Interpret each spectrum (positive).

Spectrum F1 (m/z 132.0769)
abundant (> 33 %): 72.0563	90.0556 [C3H8NO2+ (loss of CH2N2)]	132.0770 [precursor]. less abundant (8–33 %): 60.0564	72.0451 [C3H6NO+ (loss of CH4N2O)]	114.0666 [C4H8N3O+ (loss of H2O)]	115.0505 [C4H7N2O2+ (loss of NH3)]. low abundance (≤ 8 %): 73.0291	97.0401 [C4H5N2O+ (loss of H2O + NH3)]	98.0241.
ID: Likely formula C4H9N3O2 ([M+H]+, ion C4H10N3O2+). Class: Organonitrogen compounds. Estimated probability 1.00. tR 10.8 min. CE 30.
Possible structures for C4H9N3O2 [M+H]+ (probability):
  3-Guanidinopropionic acid, NC(N)=NCCC(=O)O (18%)
  3-(hydrazinylmethylideneamino)propanoic acid, NN=CNCCC(=O)O (7%)
  none of these (75%)

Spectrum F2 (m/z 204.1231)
abundant (> 33 %): 85.0291 [C4H5O2+]	204.1233 [precursor]. less abundant (8–33 %): 60.0816 [C3H10N+]	145.0497 [C6H9O4+ (loss of C3H9N)]. low abundance (≤ 8 %): 144.1021 [C7H14NO2+ (loss of C2H4O2)].
ID: The ion is C9H18NO4+. Class: Carboxylic acids and derivatives. Estimated probability 1.00. tR 10.8 min. CE 30.

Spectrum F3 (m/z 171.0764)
abundant (> 33 %): 84.0451 [C4H6NO+ (loss of C3H5NO2)]	130.0502 [C5H8NO3+ (loss of C2H3N)]. less abundant (8–33 %): 125.0905. low abundance (≤ 8 %): 171.0766 [precursor].
ID: The ion is C7H11N2O3+. Estimated probability 0.99. tR 10.8 min. CE 30.

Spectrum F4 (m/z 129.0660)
abundant (> 33 %): 83.0611 [C4H7N2+ (loss of CH2O2)]. less abundant (8–33 %): 129.0661 [precursor]. low abundance (≤ 8 %): 84.0451 [C4H6NO+ (loss of CH3NO)]	87.0447 [C4H7O2+ (loss of CH2N2)]	87.0641.
ID: The ion is C5H9N2O2+. Class: Carboxylic acids and derivatives. Estimated probability 1.00. tR 10.8 min. CE 30.
Possible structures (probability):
  Glutamine, NC(=O)CCC(N)C(=O)O as [M+H-H2O]+ (30%)
  2-Amino-4-cyanobutanoic acid, N#CCCC(N)C(=O)O as [M+H]+ (17%)
  5-amino-3,4-dihydro-2H-pyrrole-2-carboxylic acid, NC1=NC(C(=O)O)CC1 as [M+H]+ (6%)
  none of these (47%)

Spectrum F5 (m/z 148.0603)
abundant (> 33 %): 84.0451 [C4H6NO+ (loss of CH2O2 + H2O)]. less abundant (8–33 %): 89.0488	102.0555 [C4H8NO2+ (loss of CH2O2)]	130.0502 [C5H8NO3+ (loss of H2O)]. low abundance (≤ 8 %): 60.0564	85.0292 [C4H5O2+ (loss of CH5NO2)]	85.0485	86.0607	88.0481	88.0649	89.0514	97.9362	106.0752	131.0533	135.0785	148.0607 [precursor].
ID: C5H9NO4, seen as [M+H]+. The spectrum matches glutamic acid, NC(CCC(=O)O)C(=O)O (MSI level 2). (Organic acids and derivatives / Carboxylic acids and derivatives). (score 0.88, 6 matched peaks). tR 10.8 min. CE 30.

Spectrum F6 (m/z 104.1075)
abundant (> 33 %): 60.0816 [C3H10N+ protonated trimethylamine]	104.1075 [precursor]. low abundance (≤ 8 %): 58.0659 [C3H8N+ dimethyliminium]	59.0737	87.0448.
ID: [M]+ of C5H14NO: Choline, C[N+](C)(C)CCO. Class: Organonitrogen compounds. Estimated probability 0.93. tR 10.8 min. CE 30.
Possible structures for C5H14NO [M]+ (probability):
  Choline, C[N+](C)(C)CCO (93%)
  none of these (7%)

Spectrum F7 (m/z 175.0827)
abundant (> 33 %): 60.0564	87.0560 [C3H7N2O+ (loss of C2H4N2O2)]	158.0562 [C5H8N3O3+ (loss of NH3)]	175.0828 [precursor]. less abundant (8–33 %): 112.0510 [C4H6N3O+ (loss of CH5NO2)]	115.0506 [C4H7N2O2+ (loss of CH4N2O)]	116.0346 [C4H6NO3+ (loss of CH5N3)]	133.0610 [C4H9N2O3+ (loss of CH2N2)]. low abundance (≤ 8 %): 70.0294	98.0242 [C4H4NO2+ (loss of CH7N3O)]	98.0354	130.0613 [C4H8N3O2+ (loss of CH3NO)]	140.0456 [C5H6N3O2+ (loss of H2O + NH3)]	157.0722 [C5H9N4O2+ (loss of H2O)].
ID: Likely formula C5H10N4O3 ([M+H]+, ion C5H11N4O3+). Class: Carboxylic acids and derivatives. Estimated probability 0.99. tR 10.8 min. CE 30.
Possible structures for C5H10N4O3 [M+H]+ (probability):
  N=C(N)NC(CC(N)=O)C(=O)O (in silico) (14%)
  N=C(N)NC(=O)CC(N)C(=O)O (in silico) (8%)
  none of these (78%)

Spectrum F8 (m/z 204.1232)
abundant (> 33 %): 85.0291 [C4H5O2+]	204.1233 [precursor]. less abundant (8–33 %): 60.0815 [C3H10N+]	145.0497 [C6H9O4+ (loss of C3H9N)]. low abundance (≤ 8 %): 144.1020 [C7H14NO2+ (loss of C2H4O2)].
ID: The ion is C9H18NO4+. Class: Carboxylic acids and derivatives. Estimated probability 1.00. tR 10.9 min. CE 30.

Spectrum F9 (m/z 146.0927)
abundant (> 33 %): 86.0607 [C4H8NO+ (loss of CH4N2O)]	87.0447 [C4H7O2+ (piece *CCCC(=O)O)]	146.0925 [precursor]. less abundant (8–33 %): 60.0564	104.0710 [C4H10NO2+ (loss of CH2N2)]	111.0558 [C5H7N2O+ (loss of H2O + NH3)]	128.0822 [C5H10N3O+ (loss of H2O)]. low abundance (≤ 8 %): 102.9779	129.0664 [C5H9N2O2+ (loss of NH3)].
ID: C5H11N3O2, seen as [M+H]+. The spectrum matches 4-guanidinobutanoic acid, N=C(N)NCCCC(=O)O (MSI level 2). Compound class: Organic acids and derivatives > Carboxylic acids and derivatives. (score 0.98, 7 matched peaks). tR 10.9 min. CE 30.

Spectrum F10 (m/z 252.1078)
abundant (> 33 %): 188.0918 [C8H14NO4+ (loss of CH2O2 + H2O)]	216.0867 [C9H14NO5+ (loss of 2 H2O)]	234.0972 [C9H16NO6+ (loss of H2O)]. less abundant (8–33 %): 90.0555 [C3H8NO2+]	97.0289 [C5H5O2+]	102.0554 [C4H8NO2+]	127.0391 [C6H7O3+]	130.0502 [C5H8NO3+]	143.0580	168.0656 [C8H10NO3+ (loss of CH8O4)]	170.0813 [C8H12NO3+ (loss of CH6O4)]	206.1024 [C8H16NO5+ (loss of CH2O2)]	252.1081 [precursor]. low abundance (≤ 8 %): 74.0606 [C3H8NO+]	84.0449	104.0709	131.0535	142.0499	152.0705 [C8H10NO2+]	161.0681	206.0490	217.0899.
ID: Likely formula C9H17NO7 ([M+H]+, ion C9H18NO7+). Class: Carboxylic acids and derivatives. Estimated probability 0.97. tR 10.9 min. CE 30.
Possible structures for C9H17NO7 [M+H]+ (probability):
  N-(1-Deoxy-1-fructosyl)alanine, CC(NCC1(O)OC(CO)C(O)C1O)C(=O)O (21%)
  N-(1-deoxy-fructopyranos-1-yl)-alanine betaine, CC(NCC1(O)OCC(O)C(O)C1O)C(=O)O (16%)
  CC(NC(C=O)C(O)C(O)C(O)CO)C(=O)O (14%)
  CC(NCC(=O)C(O)C(O)C(O)CO)C(=O)O (4%)
  none of these (45%)

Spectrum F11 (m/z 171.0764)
abundant (> 33 %): 84.0451 [C4H6NO+ (loss of C3H5NO2)]	130.0502 [C5H8NO3+ (loss of C2H3N)]. less abundant (8–33 %): 125.0906. low abundance (≤ 8 %): 124.0872	125.0845.
ID: The ion is C7H11N2O3+. Estimated probability 0.99. tR 10.9 min. CE 30.

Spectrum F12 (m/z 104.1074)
abundant (> 33 %): 60.0815 [C3H10N+ protonated trimethylamine]	104.1075 [precursor]. low abundance (≤ 8 %): 58.0659 [C3H8N+ dimethyliminium]	59.0737.
ID: [M]+ of C5H14NO: Choline, C[N+](C)(C)CCO. Class: Organonitrogen compounds. Estimated probability 0.93. tR 10.9 min. CE 30.
Possible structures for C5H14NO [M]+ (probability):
  Choline, C[N+](C)(C)CCO (93%)
  none of these (7%)

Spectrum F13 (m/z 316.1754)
abundant (> 33 %): 85.0291 [C4H5O2+]	137.0599 [C8H9O2+]	316.1757 [precursor]. less abundant (8–33 %): 60.0816 [C3H10N+]	109.0653 [C7H9O+]	127.0756 [C7H11O2+]	155.0704 [C8H11O3+]	211.0975 [C11H15O4+]	239.0916 [C12H15O5+ (loss of C3H11NO)]	257.1021 [C12H17O6+ (loss of C3H9N)]. low abundance (≤ 8 %): 81.0706	144.1021 [C7H14NO2+]	158.0561	173.0810 [C8H13O4+].
ID: [M+H]+ of CAR 8:2;O2, C15H25NO6 (rule-based lipid annotation). tR 10.9 min. CE 30.

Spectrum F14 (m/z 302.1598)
abundant (> 33 %): 85.0291 [C4H5O2+]	197.0811 [C10H13O4+]	302.1601 [precursor]. less abundant (8–33 %): 60.0816 [C3H10N+]	113.0602 [C6H9O2+]	144.1021 [C7H14NO2+]	225.0759 [C11H13O5+ (loss of C3H11NO)]	243.0867 [C11H15O6+ (loss of C3H9N)]. low abundance (≤ 8 %): 95.0497 [C6H7O+]	123.0444 [C7H7O2+]	141.0548 [C7H9O3+].
ID: Fragments are those of a acylcarnitine. Mass fits CAR 7:2;O2, C14H23NO6, as [M+H]+. tR 10.9 min. CE 30.

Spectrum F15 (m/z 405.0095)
abundant (> 33 %): 97.0290 [C5H5O2+]. low abundance (≤ 8 %): 113.0350 [C4H5N2O2+ (piece *n1ccc(=O)[nH]c1=O)].
ID: Uridine 5'-diphosphate, C9H14N2O12P2, [M+H]+, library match (level 2). SMILES c1(=O)ccn(C2OC(COP(=O)(O)OP(=O)(O)O)C(O)C2O)c(=O)[nH]1. Belongs to Nucleosides, nucleotides, and analogues > Pyrimidine nucleotides. tR 10.9 min. CE 30.

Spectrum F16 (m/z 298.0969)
abundant (> 33 %): 136.0620 [C5H6N5+ protonated adenine]. less abundant (8–33 %): 61.0114 [C2H5S+]	145.0319 [C6H9O2S+]. low abundance (≤ 8 %): 75.0270 [C3H7S+]	97.0290 [C5H5O2+]	163.0425 [C6H11O3S+ (piece *C1OC(CSC)C(O)C1O)]	298.0971 [precursor].
ID: Neutral formula C11H15N5O3S ([M+H]+); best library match 5'-methylthioadenosine, SMILES CSCC1OC(n2cnc3c(N)ncnc32)C(O)C1O. Class: Nucleosides, nucleotides, and analogues > 5-deoxyribonucleosides. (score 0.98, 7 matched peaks). tR 10.9 min. CE 30.

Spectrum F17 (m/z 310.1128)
abundant (> 33 %): 78.0181 [CH4NO3+]	130.0501 [C5H8NO3+]	148.0606 [C5H10NO4+]	164.0180	181.0444	226.0714 [C10H12NO5+ (loss of CH8O4)]	274.0926 [C11H16NO7+ (loss of 2 H2O)]	292.1029 [C11H18NO8+ (loss of H2O)]. less abundant (8–33 %): 76.0223	84.0450 [C4H6NO+]	97.0290 [C5H5O2+]	146.0073	160.0605 [C6H10NO4+]	162.0220	164.0262	208.0607 [C10H10NO4+]	209.0642	214.0712 [C9H12NO5+ (loss of C2H8O4)]	226.0906	232.0818 [C9H14NO6+ (loss of C2H6O3)]	235.0543	274.1110.
ID: The ion is C11H20NO9+. Estimated probability 0.98. tR 10.9 min. CE 30.
Possible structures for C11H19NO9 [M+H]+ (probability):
  Aceneuramic acid, CC(=O)NC(C(O)CC(=O)C(=O)O)C(O)C(O)C(O)CO (10%)
  O=CC(NC(CCC(=O)O)C(=O)O)C(O)C(O)C(O)CO (8%)
  none of these (82%)

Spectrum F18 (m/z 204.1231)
abundant (> 33 %): 85.0291 [C4H5O2+]	204.1233 [precursor]. less abundant (8–33 %): 60.0816 [C3H10N+]	145.0497 [C6H9O4+ (loss of C3H9N)]. low abundance (≤ 8 %): 144.1021 [C7H14NO2+ (loss of C2H4O2)].
ID: The ion is C9H18NO4+. Class: Carboxylic acids and derivatives. Estimated probability 1.00. tR 10.9 min. CE 30.

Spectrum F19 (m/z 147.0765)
abundant (> 33 %): 84.0450 [C4H6NO+ (loss of CH5NO2)]	88.0400 [C3H6NO2+ (loss of C2H5NO)]	130.0502 [C5H8NO3+ (loss of NH3)]. less abundant (8–33 %): 60.0451 [C2H6NO+ (loss of C3H5NO2)]	70.0294 [C3H4NO+ (loss of C2H7NO2)]	112.0396 [C5H6NO2+ (loss of H2O + NH3)]	147.0766 [precursor]. low abundance (≤ 8 %): 87.0557 [C3H7N2O+ (loss of C2H4O2)]	90.0290.
ID: Likely formula C5H10N2O3 ([M+H]+, ion C5H11N2O3+). Estimated probability 0.96. tR 10.9 min. CE 30.

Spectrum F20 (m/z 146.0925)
abundant (> 33 %): 86.0607 [C4H8NO+ (loss of CH4N2O)]	87.0447 [C4H7O2+ (piece *CCCC(=O)O)]	146.0926 [precursor]. less abundant (8–33 %): 60.0564	104.0710 [C4H10NO2+ (loss of CH2N2)]	111.0558 [C5H7N2O+ (loss of H2O + NH3)]	128.0821 [C5H10N3O+ (loss of H2O)]. low abundance (≤ 8 %): 63.0743	69.0341 [C4H5O+ (loss of CH7N3O)]	76.8764	88.0400	126.9190	129.0662 [C5H9N2O2+ (loss of NH3)].
ID: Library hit: 4-guanidinobutanoic acid; C5H11N3O2; [M+H]+; N=C(N)NCCCC(=O)O. Class: Organic acids and derivatives / Carboxylic acids and derivatives. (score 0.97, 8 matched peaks). tR 10.9 min. CE 30.

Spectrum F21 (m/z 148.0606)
abundant (> 33 %): 88.0399 [C3H6NO2+ (loss of C2H4O2)]. less abundant (8–33 %): 84.0451 [C4H6NO+ (loss of CH2O2 + H2O)]	102.0552 [C4H8NO2+ (loss of CH2O2)]	148.0603 [precursor]. low abundance (≤ 8 %): 53.9188	70.0127	77.0188	85.8646	91.0451	130.0499 [C5H8NO3+ (loss of H2O)].
ID: The ion is C5H10NO4+. Class: Carboxylic acids and derivatives. Estimated probability 1.00. tR 10.9 min. CE 30.

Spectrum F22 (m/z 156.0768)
abundant (> 33 %): 110.0718 [C5H8N3+ histidine immonium]. less abundant (8–33 %): 156.0770 [precursor]. low abundance (≤ 8 %): 83.0610	95.0610 [C5H7N2+ (loss of CH3NO2)].
ID: [M+H]+ of C6H9N3O2: histidine, NC(Cc1c[nH]cn1)C(=O)O. Class: Carboxylic acids and derivatives. Estimated probability 0.91. tR 10.9 min. CE 30.
Possible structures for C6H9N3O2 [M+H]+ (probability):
  histidine, NC(Cc1c[nH]cn1)C(=O)O (91%)
  none of these (9%)

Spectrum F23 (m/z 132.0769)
abundant (> 33 %): 90.0556 [C3H8NO2+ (loss of CH2N2)]	132.0770 [precursor]. less abundant (8–33 %): 86.0607. low abundance (≤ 8 %): 68.0502	72.0563	84.0449	86.0971	87.0559 [C3H7N2O+ (loss of CH3NO)]	114.0665 [C4H8N3O+ (loss of H2O)]	115.0506 [C4H7N2O2+ (loss of NH3)].
ID: Creatine, C4H9N3O2, [M+H]+, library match (level 2). SMILES CN(CC(=O)O)C(=N)N. Class: Carboxylic acids and derivatives. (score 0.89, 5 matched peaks). tR 11.0 min. CE 30.

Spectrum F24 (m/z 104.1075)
abundant (> 33 %): 60.0816 [C3H10N+ protonated trimethylamine]	104.1075 [precursor]. less abundant (8–33 %): 58.0659 [C3H8N+ dimethyliminium]. low abundance (≤ 8 %): 59.0737.
ID: [M]+ of C5H14NO: Choline, C[N+](C)(C)CCO. Class: Organonitrogen compounds. Estimated probability 0.93. tR 11.0 min. CE 30.
Possible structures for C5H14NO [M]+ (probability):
  Choline, C[N+](C)(C)CCO (93%)
  none of these (7%)

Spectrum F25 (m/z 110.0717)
abundant (> 33 %): 83.0610 [C4H7N2+ (loss of HCN)]	93.0453 [C5H5N2+ (loss of NH3)]	110.0717 [precursor]. less abundant (8–33 %): 56.0502 [C3H6N+ (loss of C2H2N2)]. low abundance (≤ 8 %): 81.0454 [C4H5N2+ (loss of CH3N)]	82.0531.
ID: The ion is C5H8N3+. Possibly formed in the source. Estimated probability 1.00. tR 11.0 min. CE 30.

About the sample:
Source: Mus musculus
Instrument: Thermo Q Exactive HF-X Orbitrap
Material: Liver
Extract: acetonitrile/methanol/water 4/4/2
Genotype: wild type
Treatment: fed (control)
Method: HILIC positive mode
Run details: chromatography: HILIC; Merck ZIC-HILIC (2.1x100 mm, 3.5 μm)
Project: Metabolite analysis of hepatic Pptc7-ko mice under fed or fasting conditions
